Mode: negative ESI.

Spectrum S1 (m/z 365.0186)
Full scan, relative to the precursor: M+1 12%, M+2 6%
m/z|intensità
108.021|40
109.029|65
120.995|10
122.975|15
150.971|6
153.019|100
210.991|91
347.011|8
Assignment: Composition C12H13O11S-; not identified further. RT = 1.4 min CE 30.

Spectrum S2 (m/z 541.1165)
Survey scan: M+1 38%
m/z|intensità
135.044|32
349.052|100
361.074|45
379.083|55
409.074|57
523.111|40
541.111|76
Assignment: Not annotated. RT = 3.1 min CE 30.

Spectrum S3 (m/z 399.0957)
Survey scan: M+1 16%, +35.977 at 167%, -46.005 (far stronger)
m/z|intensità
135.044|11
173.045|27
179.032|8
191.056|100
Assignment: Composition C17H19O11-; not identified further. Likely class: Cinnamic acids and derivatives. This ion alone may not settle the call. RT = 3.3 min CE 30.

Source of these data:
Sample origin: Ipomoea batatas
MS platform: Shimadzu LCMS-9030
Sample metadata: strain: Atacama; extract: 80% methanol; method: reversed-phase C18, negative mode, Shimadzu LCMS-9030 qTOF; material: leaves; sample source: leaves Biological Replication
Title: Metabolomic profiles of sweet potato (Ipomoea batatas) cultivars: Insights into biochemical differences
